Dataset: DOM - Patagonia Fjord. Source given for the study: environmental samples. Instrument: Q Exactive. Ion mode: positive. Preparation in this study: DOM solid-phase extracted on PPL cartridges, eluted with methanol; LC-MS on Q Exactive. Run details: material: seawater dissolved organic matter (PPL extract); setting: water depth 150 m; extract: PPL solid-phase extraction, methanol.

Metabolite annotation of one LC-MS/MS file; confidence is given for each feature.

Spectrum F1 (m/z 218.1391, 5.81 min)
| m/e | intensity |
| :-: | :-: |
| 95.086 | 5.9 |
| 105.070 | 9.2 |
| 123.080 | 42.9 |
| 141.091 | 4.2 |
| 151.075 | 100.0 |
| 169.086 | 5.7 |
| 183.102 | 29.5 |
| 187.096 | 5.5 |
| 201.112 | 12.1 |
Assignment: The ion is C10H20NO4+.
Peak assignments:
95.086 C7H11+
105.070 C8H9+
141.091 C8H13O2+
151.075 C9H11O2+
169.086 C9H13O3+
183.102 C10H15O3+
187.096 C9H15O4+
201.112 C10H17O4+

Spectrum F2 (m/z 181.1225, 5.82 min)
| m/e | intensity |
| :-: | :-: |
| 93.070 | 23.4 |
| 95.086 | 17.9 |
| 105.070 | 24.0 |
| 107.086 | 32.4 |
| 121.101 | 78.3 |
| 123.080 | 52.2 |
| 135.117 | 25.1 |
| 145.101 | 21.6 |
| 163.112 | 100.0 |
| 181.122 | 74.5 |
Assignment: The ion is C11H17O2+.
Peak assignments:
93.070 C7H9+
95.086 C7H11+
105.070 C8H9+
107.086 C8H11+
135.117 C10H15+
163.112 C11H15O+
181.122 C11H17O2+ precursor

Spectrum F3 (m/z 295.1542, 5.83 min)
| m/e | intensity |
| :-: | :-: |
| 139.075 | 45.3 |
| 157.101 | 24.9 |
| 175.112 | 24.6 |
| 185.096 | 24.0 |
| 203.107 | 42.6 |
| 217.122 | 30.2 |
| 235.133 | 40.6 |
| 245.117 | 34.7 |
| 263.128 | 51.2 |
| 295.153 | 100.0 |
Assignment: The ion is C16H23O5+.
Peak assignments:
139.075 C8H11O2+
157.101 C12H13+
175.112 C12H15O+
185.096 C13H13O+
203.107 C13H15O2+
217.122 C14H17O2+
235.133 C14H19O3+
245.117 C15H17O3+
263.128 C15H19O4+
295.153 C16H23O5+ precursor

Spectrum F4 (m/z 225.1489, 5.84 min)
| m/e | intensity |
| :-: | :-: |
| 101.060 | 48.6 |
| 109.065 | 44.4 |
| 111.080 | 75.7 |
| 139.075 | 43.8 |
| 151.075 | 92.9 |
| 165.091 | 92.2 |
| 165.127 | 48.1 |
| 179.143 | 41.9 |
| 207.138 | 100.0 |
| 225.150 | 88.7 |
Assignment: The ion is C13H21O3+.
Peak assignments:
101.060 C5H9O2+
109.065 C7H9O+
111.080 C7H11O+
139.075 C8H11O2+
151.075 C9H11O2+
165.127 C11H17O+
179.143 C12H19O+
207.138 C13H19O2+
225.150 C13H21O3+ precursor

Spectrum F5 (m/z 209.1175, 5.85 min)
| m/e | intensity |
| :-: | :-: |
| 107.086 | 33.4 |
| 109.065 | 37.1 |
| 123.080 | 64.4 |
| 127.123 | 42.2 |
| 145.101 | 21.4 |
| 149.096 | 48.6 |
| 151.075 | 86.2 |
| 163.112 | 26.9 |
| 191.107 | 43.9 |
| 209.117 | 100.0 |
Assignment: The ion is C12H17O3+.
Peak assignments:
107.086 C8H11+
109.065 C7H9O+
151.075 C9H11O2+
163.112 C11H15O+
191.107 C12H15O2+
209.117 C12H17O3+ precursor

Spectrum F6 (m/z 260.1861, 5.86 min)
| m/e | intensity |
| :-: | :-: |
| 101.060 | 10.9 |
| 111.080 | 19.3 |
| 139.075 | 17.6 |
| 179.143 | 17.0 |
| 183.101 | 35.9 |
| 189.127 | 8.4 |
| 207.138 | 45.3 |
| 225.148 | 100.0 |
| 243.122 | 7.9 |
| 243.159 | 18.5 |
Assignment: Likely formula C13H22O4 ([M+NH4]+, ion C13H26NO4+).
Peak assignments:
101.060 C5H9O2+
111.080 C7H11O+
139.075 C8H11O2+
179.143 C12H19O+
183.101 C10H15O3+
189.127 C13H17O+
207.138 C13H19O2+
225.148 C13H21O3+
243.159 C13H23O4+

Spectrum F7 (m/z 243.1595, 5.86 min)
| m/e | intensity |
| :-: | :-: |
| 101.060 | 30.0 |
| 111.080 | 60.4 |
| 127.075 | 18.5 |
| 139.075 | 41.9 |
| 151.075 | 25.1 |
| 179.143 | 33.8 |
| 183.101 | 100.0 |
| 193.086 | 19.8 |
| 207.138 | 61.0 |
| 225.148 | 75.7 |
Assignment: The ion is C13H23O4+.
Peak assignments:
101.060 C5H9O2+
111.080 C7H11O+
127.075 C7H11O2+
139.075 C8H11O2+
179.143 C12H19O+
183.101 C10H15O3+
207.138 C13H19O2+
225.148 C13H21O3+

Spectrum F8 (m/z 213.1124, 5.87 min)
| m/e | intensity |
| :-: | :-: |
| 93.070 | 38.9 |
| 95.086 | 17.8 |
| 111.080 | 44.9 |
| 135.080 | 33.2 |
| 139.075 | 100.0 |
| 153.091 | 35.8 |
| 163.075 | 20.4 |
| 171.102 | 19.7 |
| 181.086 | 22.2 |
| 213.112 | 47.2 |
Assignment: The ion is C11H17O4+.
Peak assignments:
93.070 C7H9+
95.086 C7H11+
111.080 C7H11O+
139.075 C8H11O2+
153.091 C9H13O2+
163.075 C10H11O2+
171.102 C9H15O3+
181.086 C10H13O3+
213.112 C11H17O4+ precursor

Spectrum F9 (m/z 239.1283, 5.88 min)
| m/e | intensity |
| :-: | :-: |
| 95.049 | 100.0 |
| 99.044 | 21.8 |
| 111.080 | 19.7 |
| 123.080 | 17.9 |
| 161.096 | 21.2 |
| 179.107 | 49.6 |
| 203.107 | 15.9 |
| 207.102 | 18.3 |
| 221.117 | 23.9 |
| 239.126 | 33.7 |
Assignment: The ion is C13H19O4+.
Peak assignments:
95.049 C6H7O+
99.044 C5H7O2+
111.080 C7H11O+
161.096 C11H13O+
179.107 C11H15O2+
203.107 C13H15O2+
207.102 C12H15O3+
221.117 C13H17O3+
239.126 C13H19O4+ precursor

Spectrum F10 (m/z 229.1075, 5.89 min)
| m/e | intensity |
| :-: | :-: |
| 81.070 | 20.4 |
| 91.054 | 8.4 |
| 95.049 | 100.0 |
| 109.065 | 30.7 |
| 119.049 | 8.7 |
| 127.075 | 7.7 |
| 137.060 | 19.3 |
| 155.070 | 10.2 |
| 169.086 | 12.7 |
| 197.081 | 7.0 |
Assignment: Likely formula C11H16O5 ([M+H]+, ion C11H17O5+).
Possible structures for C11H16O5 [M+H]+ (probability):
dimethyl (E)-2-(2-oxopropyl)hex-2-enedioate, COC(=O)CCC=C(CC(C)=O)C(=O)OC (4%)
methyl 2-[2-(2-methoxy-2-oxoethyl)-4-oxocyclopentyl]acetate, COC(=O)CC1CC(=O)CC1CC(=O)OC (4%)
dimethyl 3-(1-oxobut-2-en-2-yl)pentanedioate, CC=C(C=O)C(CC(=O)OC)CC(=O)OC (4%)
not listed (88%)
Peak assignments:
81.070 C6H9+
91.054 C7H7+
95.049 C6H7O+
109.065 C7H9O+
119.049 C8H7O+
127.075 C7H11O2+
137.060 C8H9O2+
155.070 C8H11O3+
169.086 C9H13O3+
197.081 C10H13O4+

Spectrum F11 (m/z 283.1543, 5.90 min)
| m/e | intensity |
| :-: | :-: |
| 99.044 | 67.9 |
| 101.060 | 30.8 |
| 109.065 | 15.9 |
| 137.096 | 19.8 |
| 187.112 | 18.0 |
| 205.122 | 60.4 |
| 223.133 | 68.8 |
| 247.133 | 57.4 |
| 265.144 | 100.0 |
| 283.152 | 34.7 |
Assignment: The ion is C15H23O5+.
Peak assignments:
99.044 C5H7O2+
101.060 C5H9O2+
109.065 C7H9O+
137.096 C9H13O+
187.112 C13H15O+
205.122 C13H17O2+
223.133 C13H19O3+
247.133 C15H19O3+
265.144 C15H21O4+
283.152 C15H23O5+ precursor

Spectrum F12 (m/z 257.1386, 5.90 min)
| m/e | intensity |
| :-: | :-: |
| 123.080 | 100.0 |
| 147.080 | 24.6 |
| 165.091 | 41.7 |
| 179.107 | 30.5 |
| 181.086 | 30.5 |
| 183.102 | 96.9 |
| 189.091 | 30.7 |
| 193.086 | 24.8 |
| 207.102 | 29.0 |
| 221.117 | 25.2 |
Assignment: The ion is C13H21O5+.
Peak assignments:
147.080 C10H11O+
179.107 C11H15O2+
181.086 C10H13O3+
183.102 C10H15O3+
189.091 C12H13O2+
193.086 C11H13O3+
207.102 C12H15O3+
221.117 C13H17O3+

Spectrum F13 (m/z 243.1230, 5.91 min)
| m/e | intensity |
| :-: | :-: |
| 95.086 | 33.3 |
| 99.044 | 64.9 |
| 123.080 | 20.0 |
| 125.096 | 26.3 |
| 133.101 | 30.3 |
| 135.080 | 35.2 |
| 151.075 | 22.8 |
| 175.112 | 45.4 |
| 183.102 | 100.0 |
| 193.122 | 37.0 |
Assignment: The ion is C12H19O5+.
Peak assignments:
95.086 C7H11+
99.044 C5H7O2+
125.096 C8H13O+
151.075 C9H11O2+
183.102 C10H15O3+

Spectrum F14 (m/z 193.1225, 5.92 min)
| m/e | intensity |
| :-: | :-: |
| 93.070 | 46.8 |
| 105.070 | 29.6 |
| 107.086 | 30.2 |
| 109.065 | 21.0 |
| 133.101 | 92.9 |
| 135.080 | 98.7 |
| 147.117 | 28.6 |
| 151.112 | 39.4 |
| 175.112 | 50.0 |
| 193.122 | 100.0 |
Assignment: The ion is C12H17O2+.
Peak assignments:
93.070 C7H9+
105.070 C8H9+
107.086 C8H11+
109.065 C7H9O+
147.117 C11H15+
151.112 C10H15O+
175.112 C12H15O+
193.122 C12H17O2+ precursor

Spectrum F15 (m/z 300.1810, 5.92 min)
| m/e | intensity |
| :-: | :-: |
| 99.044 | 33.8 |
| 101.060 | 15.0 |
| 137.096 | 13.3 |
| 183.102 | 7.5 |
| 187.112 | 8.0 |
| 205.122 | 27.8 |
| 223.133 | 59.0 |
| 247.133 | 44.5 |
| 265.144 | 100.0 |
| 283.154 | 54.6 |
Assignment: Likely formula C15H22O5 ([M+NH4]+, ion C15H26NO5+).
Possible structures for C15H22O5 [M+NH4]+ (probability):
2,5,8,11,14-Pentadecanepentone, CC(=O)CCC(=O)CCC(=O)CCC(=O)CCC(C)=O (13%)
not listed (87%)
Peak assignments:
99.044 C5H7O2+
101.060 C5H9O2+
137.096 C9H13O+
183.102 C10H15O3+
187.112 C13H15O+
205.122 C13H17O2+
223.133 C13H19O3+
247.133 C15H19O3+
265.144 C15H21O4+
283.154 C15H23O5+

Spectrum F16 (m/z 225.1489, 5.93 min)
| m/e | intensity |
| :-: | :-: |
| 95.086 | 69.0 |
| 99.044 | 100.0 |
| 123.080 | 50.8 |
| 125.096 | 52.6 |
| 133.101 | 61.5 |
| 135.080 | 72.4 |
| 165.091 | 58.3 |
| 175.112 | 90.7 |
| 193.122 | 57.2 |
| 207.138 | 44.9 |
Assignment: The ion is C13H21O3+.
Peak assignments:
95.086 C7H11+
99.044 C5H7O2+
125.096 C8H13O+
175.112 C12H15O+
193.122 C12H17O2+
207.138 C13H19O2+

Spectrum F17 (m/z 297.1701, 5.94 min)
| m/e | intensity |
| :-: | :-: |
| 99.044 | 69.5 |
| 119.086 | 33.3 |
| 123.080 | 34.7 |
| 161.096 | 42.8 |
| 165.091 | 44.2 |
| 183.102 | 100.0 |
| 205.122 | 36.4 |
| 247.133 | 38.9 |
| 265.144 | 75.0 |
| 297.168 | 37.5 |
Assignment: The ion is C16H25O5+.
Peak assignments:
99.044 C5H7O2+
119.086 C9H11+
161.096 C11H13O+
183.102 C10H15O3+
205.122 C13H17O2+
247.133 C15H19O3+
265.144 C15H21O4+
297.168 C16H25O5+ precursor

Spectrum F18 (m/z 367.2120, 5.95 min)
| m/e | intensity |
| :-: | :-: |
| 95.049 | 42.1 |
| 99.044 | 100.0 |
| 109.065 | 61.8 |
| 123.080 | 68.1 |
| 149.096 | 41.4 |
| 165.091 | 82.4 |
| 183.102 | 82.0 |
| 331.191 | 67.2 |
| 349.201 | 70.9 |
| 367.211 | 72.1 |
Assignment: The ion is C20H31O6+.
Peak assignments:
95.049 C6H7O+
99.044 C5H7O2+
109.065 C7H9O+
183.102 C10H15O3+
331.191 C20H27O4+
349.201 C20H29O5+
367.211 C20H31O6+ precursor

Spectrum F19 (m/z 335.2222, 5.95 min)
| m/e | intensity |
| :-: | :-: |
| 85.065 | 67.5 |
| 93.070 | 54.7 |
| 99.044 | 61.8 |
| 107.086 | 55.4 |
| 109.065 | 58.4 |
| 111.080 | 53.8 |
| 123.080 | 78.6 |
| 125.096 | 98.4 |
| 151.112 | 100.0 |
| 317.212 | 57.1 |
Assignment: The ion is C20H31O4+.
Peak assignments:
85.065 C5H9O+
93.070 C7H9+
99.044 C5H7O2+
107.086 C8H11+
109.065 C7H9O+
111.080 C7H11O+
125.096 C8H13O+
151.112 C10H15O+
317.212 C20H29O3+

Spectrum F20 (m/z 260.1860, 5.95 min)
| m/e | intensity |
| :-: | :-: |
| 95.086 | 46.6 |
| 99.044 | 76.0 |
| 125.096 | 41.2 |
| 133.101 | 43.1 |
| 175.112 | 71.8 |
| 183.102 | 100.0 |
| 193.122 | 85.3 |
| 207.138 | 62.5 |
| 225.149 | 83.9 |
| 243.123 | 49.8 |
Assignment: Likely formula C13H22O4 ([M+NH4]+, ion C13H26NO4+).
Peak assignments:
95.086 C7H11+
99.044 C5H7O2+
125.096 C8H13O+
175.112 C12H15O+
183.102 C10H15O3+
193.122 C12H17O2+
207.138 C13H19O2+
225.149 C13H21O3+
